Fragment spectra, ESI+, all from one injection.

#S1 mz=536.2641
#1 148.0037;100 = C2H7NNaO3S+
#2 502.2590;30
#3 411.2455;28 = C22H37NO4S+•
#4 429.2610;26
#5 500.2415;24
#6 518.2589;14
#7 126.0199;13
#8 503.2576;13
#9 501.2406;12
#10 463.2820;12
#11 395.2644;11
#12 430.2646;11
#13 412.2587;10
#14 520.2643;9
#15 208.0639;8 = C7H14NO4S+
#16 484.2560;8
#17 224.0590;8 = C7H14NO5S+
#18 480.2644;8
#19 107.0827;7
#20 462.2636;7 = C24H41NNaO4S+
#21 215.1515;7
#22 148.9967;6
#23 377.2507;6
#24 375.2123;6
#25 356.2882;6
#26 150.0040;6 = C3H4NO6+
#27 338.2480;6
#28 185.1308;6
ID: Likely formula C26H43NO7S ([M+Na]+, ion C26H43NNaO7S+). (p = 0.97). Elutes at 4.1 min.

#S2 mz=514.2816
#1 335.2372;100 = C24H31O+
#2 208.0633;49 = C7H14NO4S+
#3 211.1476;38 = C16H19+
#4 126.0212;36 = C2H8NO3S+
#5 336.2370;28 = C16H34NO6+
#6 253.1589;25 = C18H21O+
#7 337.2483;24
#8 353.2426;20
#9 227.1402;18
#10 460.2532;17 = C26H38NO4S+
#11 462.2662;17
#12 317.2204;15
#13 209.1321;14 = C16H17+
#14 478.2647;13
#15 159.1159;11 = C12H15+
#16 199.1462;10
#17 235.1499;9 = C15H23S+
#18 267.1721;8 = C19H23O+
#19 261.1622;8 = C20H21+
#20 213.1629;7 = C16H21+
#21 279.1775;7 = C17H27OS+
#22 496.2742;7 = C26H42NO6S+
#23 177.1321;7
#24 157.1028;7
#25 371.2587;7
#26 217.1564;7
#27 254.1640;7
#28 243.1769;7 = C14H27OS+
ID: Likely formula C26H43NO7S ([M+H]+, ion C26H44NO7S+). (p = 0.94). Elutes at 4.1 min.
Structure candidates for C26H43NO7S [M+H]+, most likely first: 0.49 7-oxo-taurodeoxycholate, CC(CCC(=O)NCCS(=O)(=O)O)C1CCC2C3C(=O)CC4CC(O)CCC4(C)C3CC(O)C12C; 0.03 CC(CCC(=O)NCCS(=O)(=O)O)C1CCC23C4C(CC(O)C12C)C1(C)CCC(O)CC1CC43O; 0.48 not listed

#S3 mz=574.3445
#1 213.1591;100 = C11H21N2O2+
#2 185.1635;94 = C10H21N2O+
#3 231.0966;44 = C9H15N2O5+
#4 243.1326;40 = C11H19N2O4+
#5 215.1368;34
#6 186.1665;13
#7 249.1075;12 = C9H17N2O6+
#8 213.0854;11
#9 326.2442;9 = C17H32N3O3+
#10 216.1445;9 = C8H18N5O2+
#11 344.1765;8 = C10H26N5O8+
#12 213.1164;7
#13 244.1381;7
#14 214.1618;7
#15 362.1952;4
#16 120.0611;4
#17 232.1012;4
#18 455.2822;3
#19 185.0929;3
#20 110.0750;3
#21 326.1733;2
#22 362.1526;2
#23 456.3051;2
#24 327.2414;2
#25 233.0903;2
ID: Likely formula C26H47N5O9 ([M+H]+, ion C26H48N5O9+). (p = 0.96). Elutes at 3.0 min.

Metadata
Source given for the study: animalia
Acquired on: maXis
Preparation in this study: Bile extracts, positive mode LC-MS/MS on a Bruker maXis instrument.
Sample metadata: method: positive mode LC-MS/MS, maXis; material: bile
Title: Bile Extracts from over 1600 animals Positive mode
